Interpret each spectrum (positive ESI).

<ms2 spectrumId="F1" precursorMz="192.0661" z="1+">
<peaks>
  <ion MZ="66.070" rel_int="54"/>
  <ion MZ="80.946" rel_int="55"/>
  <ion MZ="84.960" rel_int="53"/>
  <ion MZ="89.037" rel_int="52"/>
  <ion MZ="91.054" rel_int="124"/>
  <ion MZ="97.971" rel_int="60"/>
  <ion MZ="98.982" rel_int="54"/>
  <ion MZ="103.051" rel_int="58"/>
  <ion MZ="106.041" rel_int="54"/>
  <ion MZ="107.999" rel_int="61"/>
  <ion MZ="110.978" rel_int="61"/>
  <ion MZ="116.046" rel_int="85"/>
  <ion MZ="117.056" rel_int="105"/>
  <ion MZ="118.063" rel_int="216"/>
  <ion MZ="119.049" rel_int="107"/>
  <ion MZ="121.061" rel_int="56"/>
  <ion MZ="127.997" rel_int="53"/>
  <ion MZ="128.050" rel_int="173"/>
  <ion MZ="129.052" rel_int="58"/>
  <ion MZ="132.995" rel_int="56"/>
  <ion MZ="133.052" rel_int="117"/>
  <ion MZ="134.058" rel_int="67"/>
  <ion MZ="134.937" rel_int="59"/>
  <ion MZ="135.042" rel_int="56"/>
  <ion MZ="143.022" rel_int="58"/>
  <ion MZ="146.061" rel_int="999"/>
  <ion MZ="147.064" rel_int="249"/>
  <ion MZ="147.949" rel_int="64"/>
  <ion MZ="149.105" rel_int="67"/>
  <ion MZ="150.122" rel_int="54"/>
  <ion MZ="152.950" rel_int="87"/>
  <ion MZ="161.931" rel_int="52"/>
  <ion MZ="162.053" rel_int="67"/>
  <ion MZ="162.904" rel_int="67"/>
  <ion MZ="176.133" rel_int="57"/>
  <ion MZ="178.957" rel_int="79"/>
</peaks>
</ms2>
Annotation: Ion C10H10NO3+, likely [M+H]+ of C10H9NO3; structure open. (p = 0.90). Retention time: 123 s.
Chance of each structure for C10H9NO3 [M+H]+: 5-hydroxyindole-3-acetic acid, O=C(O)Cc1c[nH]c2ccc(O)cc12: 0.11; none of these: 0.89
Peaks: 146.061 C9H8NO+; 128.050 C9H6N+; 119.049 C8H7O+; 91.054 C7H7+

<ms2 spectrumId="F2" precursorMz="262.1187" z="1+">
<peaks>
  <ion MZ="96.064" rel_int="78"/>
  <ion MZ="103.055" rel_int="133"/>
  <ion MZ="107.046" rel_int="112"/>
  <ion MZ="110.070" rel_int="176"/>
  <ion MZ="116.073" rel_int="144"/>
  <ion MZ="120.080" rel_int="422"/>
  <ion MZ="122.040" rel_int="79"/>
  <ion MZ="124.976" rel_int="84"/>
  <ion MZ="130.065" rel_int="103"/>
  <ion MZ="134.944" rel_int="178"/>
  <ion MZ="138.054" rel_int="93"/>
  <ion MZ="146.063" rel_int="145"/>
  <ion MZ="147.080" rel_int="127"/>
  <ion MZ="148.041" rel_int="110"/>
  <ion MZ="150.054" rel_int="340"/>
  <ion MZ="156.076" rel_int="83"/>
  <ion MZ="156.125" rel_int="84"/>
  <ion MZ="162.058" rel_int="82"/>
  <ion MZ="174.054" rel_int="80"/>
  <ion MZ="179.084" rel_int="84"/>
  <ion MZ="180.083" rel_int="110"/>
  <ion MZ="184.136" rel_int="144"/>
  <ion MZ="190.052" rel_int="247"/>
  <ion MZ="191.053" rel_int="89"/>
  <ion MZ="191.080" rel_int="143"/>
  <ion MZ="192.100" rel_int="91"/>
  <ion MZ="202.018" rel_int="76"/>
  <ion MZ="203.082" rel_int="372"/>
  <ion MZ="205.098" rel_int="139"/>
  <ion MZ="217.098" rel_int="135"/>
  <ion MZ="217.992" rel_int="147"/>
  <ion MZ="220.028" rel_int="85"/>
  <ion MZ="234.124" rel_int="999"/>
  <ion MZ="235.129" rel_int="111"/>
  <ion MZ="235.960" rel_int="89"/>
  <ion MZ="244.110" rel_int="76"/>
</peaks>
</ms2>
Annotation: Ion C13H16N3O3+, likely [M+H]+ of C13H15N3O3; structure open. (p = 0.78). Retention time: 150 s.
Chance of each structure for C13H15N3O3 [M+H]+: Imazapyr, CC(C)C1(C)NC(c2ncccc2C(=O)O)=NC1=O: 0.28; none of these: 0.72
Peaks: 244.110 C13H14N3O2+; 234.124 C12H16N3O2+; 217.098 C12H13N2O2+; 205.098 C11H13N2O2+; 203.082 C11H11N2O2+; 191.080 C10H11N2O2+; 174.054 C10H8NO2+; 156.076 C6H10N3O2+; 150.054 C8H8NO2+; 148.041 C8H6NO2+; 147.080 C10H11O+; 138.054 C7H8NO2+; 130.065 C9H8N+; 120.080 C8H10N+; 107.046 C2H7N2O3+; 103.055 C8H7+

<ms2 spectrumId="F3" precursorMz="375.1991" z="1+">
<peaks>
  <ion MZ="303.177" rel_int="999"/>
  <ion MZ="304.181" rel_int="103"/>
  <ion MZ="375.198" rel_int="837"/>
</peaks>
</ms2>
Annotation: Ion C16H32NaO8+, likely [M+Na]+ of C16H32O8; structure open. (p = 0.92). Retention time: 221 s.
Chance of each structure for C16H32O8 [M+Na]+: CCCOCCOCCOCCOCCOCCOCCC(=O)O: 0.09; CC(C)OCCOCCOCCOCCOCCOCCC(=O)O: 0.04; none of these: 0.87
Peaks: 375.198 C16H32NaO8+ (precursor); 303.177 C13H28NaO6+

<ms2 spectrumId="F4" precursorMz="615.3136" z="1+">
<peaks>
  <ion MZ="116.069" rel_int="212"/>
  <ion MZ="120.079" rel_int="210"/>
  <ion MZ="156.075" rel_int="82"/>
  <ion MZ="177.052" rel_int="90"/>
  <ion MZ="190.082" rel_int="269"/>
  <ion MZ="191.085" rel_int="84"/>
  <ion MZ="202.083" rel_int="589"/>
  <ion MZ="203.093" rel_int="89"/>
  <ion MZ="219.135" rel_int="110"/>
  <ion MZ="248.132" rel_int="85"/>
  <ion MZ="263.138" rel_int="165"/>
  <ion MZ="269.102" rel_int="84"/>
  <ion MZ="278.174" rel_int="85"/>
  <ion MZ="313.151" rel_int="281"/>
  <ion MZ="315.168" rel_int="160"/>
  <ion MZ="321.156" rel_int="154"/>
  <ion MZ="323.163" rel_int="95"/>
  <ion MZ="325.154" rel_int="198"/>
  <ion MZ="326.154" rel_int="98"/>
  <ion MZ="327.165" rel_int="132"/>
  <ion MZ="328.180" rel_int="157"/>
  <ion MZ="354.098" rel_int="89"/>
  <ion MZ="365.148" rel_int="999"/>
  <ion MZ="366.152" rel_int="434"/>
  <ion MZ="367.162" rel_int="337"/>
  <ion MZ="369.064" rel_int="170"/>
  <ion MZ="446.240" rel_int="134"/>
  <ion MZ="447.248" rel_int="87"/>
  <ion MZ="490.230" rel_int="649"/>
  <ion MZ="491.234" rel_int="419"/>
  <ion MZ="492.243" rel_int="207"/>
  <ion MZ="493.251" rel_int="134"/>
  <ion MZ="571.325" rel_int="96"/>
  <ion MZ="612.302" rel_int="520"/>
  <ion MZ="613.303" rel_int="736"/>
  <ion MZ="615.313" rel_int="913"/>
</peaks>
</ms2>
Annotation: Ion C33H44N4NaO6+, likely [M+Na]+ of C33H44N4O6; structure open. (p = 0.93). Retention time: 251 s.
Chance of each structure for C33H44N4O6 [M+Na]+: Urobilinogen, CCC1=C(C)C(Cc2[nH]c(Cc3[nH]c(CC4NC(=O)C(C)=C4CC)c(C)c3CCC(=O)O)c(CCC(=O)O)c2C)NC1=O: 0.50; CCC1=C(C)C(Cc2[nH]c(Cc3[nH]c(CC4NC(=O)C(CC)=C4C)c(C)c3CCC(=O)O)c(CCC(=O)O)c2C)NC1=O: 0.07; none of these: 0.43
Peaks: 615.313 C33H44N4NaO6+ (precursor); 571.325 C32H44N4NaO4+; 493.251 C32H33N2O3+; 492.243 C26H35N3NaO5+; 446.240 C25H33N3NaO3+; 203.093 C10H11N4O+; 156.075 C4H11N3NaO2+; 120.079 C6H11NNa+

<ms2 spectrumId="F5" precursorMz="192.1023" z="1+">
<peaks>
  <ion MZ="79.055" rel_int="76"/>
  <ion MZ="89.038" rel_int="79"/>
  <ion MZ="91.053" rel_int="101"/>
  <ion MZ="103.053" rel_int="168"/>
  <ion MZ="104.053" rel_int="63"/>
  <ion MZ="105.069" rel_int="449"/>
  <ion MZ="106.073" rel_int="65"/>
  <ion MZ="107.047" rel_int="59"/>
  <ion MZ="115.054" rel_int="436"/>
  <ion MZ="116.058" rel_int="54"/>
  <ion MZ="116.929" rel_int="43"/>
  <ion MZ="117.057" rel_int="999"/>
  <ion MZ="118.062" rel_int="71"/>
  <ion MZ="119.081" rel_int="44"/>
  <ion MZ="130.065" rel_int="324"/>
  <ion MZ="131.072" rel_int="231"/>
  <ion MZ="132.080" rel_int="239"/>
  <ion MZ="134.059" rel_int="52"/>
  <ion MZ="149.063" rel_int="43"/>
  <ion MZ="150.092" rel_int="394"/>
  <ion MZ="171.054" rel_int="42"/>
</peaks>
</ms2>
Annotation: Composition C11H14NO2+; not identified further. (p = 1.00). Retention time: 266 s.
Peaks: 150.092 C9H12NO+; 132.080 C9H10N+; 130.065 C9H8N+; 115.054 C9H7+; 105.069 C8H9+; 103.053 C8H7+; 91.053 C7H7+; 89.038 C7H5+; 79.055 C6H7+

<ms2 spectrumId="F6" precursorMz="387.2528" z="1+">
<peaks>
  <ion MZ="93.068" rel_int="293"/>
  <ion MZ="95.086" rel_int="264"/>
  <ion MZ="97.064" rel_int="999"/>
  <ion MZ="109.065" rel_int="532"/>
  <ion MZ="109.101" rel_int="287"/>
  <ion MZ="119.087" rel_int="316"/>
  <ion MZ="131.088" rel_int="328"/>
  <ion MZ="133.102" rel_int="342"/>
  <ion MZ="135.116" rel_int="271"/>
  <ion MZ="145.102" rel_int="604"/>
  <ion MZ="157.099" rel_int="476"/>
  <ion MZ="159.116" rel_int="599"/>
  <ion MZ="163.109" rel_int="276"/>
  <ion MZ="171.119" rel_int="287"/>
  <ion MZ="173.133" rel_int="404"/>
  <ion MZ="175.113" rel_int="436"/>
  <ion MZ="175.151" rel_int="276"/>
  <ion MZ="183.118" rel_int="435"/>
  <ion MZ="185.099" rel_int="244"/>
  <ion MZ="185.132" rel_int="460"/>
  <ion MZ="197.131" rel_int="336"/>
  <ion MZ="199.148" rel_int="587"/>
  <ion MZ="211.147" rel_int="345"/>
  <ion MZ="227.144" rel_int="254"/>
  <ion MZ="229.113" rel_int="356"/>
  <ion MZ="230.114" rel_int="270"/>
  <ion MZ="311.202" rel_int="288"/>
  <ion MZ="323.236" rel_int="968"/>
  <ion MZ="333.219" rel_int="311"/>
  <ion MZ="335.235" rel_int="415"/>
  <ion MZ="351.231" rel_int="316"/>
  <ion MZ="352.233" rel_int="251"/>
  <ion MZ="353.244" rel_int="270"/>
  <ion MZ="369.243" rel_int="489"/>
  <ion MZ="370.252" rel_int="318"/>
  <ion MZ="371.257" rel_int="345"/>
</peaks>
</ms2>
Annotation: Composition C24H35O4+; not identified further. (p = 0.98). Retention time: 323 s.
Chance of each structure for C24H34O4 [M+H]+: 3,12-Dioxochol-4-en-24-oic Acid, CC(CCC(=O)O)C1CCC2C3CCC4=CC(=O)CCC4(C)C3CC(=O)C12C: 0.20; CC12CCC(=O)C=C1CCC1C2CCC2(C)C1C1CCC1C2(O)CCC(=O)O: 0.09; CC(C=CC(=O)O)C1CCC2C3C(O)CC4=CC(=O)CCC4(C)C3CCC12C (in silico): 0.07; none of these: 0.64
Peaks: 369.243 C24H33O3+; 351.231 C24H31O2+; 333.219 C24H29O+; 323.236 C23H31O+; 311.202 C21H27O2+; 227.144 C16H19O+; 211.147 C16H19+; 199.148 C15H19+; 197.131 C15H17+; 185.132 C14H17+; 183.118 C14H15+; 173.133 C13H17+; 159.116 C12H15+; 145.102 C11H13+; 135.116 C10H15+; 133.102 C10H13+; 109.101 C8H13+; 109.065 C7H9O+; 97.064 C6H9O+; 95.086 C7H11+

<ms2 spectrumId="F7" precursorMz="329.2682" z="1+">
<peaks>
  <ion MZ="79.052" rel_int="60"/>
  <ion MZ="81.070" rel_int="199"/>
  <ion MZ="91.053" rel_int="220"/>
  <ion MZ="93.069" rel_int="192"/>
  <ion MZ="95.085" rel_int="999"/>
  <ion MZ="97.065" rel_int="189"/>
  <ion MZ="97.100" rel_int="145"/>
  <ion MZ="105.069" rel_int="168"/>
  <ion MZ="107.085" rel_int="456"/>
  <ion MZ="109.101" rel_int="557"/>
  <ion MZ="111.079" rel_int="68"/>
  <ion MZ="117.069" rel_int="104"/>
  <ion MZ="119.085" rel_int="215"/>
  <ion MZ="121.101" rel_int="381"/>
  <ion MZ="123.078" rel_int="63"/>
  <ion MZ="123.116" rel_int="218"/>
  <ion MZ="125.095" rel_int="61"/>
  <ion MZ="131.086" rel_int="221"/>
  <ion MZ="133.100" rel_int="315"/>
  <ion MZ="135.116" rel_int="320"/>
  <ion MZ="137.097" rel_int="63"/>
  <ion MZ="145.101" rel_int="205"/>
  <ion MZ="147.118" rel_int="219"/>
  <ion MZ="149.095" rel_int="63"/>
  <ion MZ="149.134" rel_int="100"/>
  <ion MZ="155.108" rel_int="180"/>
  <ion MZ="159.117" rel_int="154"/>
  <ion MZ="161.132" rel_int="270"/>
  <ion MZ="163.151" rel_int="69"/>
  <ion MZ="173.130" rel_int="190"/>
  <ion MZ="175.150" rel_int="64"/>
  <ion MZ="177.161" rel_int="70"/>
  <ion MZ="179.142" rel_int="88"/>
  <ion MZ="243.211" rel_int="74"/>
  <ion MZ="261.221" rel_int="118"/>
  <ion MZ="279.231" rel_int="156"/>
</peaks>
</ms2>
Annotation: Level 3: related to the [M+H]+ ion of 8-hydroxy-8-(3-octyloxiran-2-yl)octanoic acid, CCCCCCCCC1OC1C(O)CCCCCCC(=O)O, with +CH2 (+14.0157 Da). Likely C19H36O4, observed as [M+H]+. The formula is firmer than the structure. Retention time: 390 s.
Peaks: 279.231 C18H31O2+; 261.221 C18H29O+; 243.211 C18H27+; 161.132 C12H17+; 159.117 C12H15+; 149.095 C10H13O+; 147.118 C11H15+; 145.101 C11H13+; 137.097 C9H13O+; 135.116 C10H15+; 133.100 C10H13+; 131.086 C10H11+; 125.095 C8H13O+; 123.116 C9H15+; 121.101 C9H13+; 119.085 C9H11+; 117.069 C9H9+; 111.079 C7H11O+; 109.101 C8H13+; 107.085 C8H11+; 105.069 C8H9+; 97.100 C7H13+; 97.065 C6H9O+; 95.085 C7H11+; 93.069 C7H9+; 91.053 C7H7+; 81.070 C6H9+

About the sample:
Source: Mus musculus
Mass spectrometer: maXis
Treatment stage: Pre-treatment
Material: feces
Method: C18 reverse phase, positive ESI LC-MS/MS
Treatment: 2FL in drinking water
Time: d1 before treatment
Tags: Metabolomics
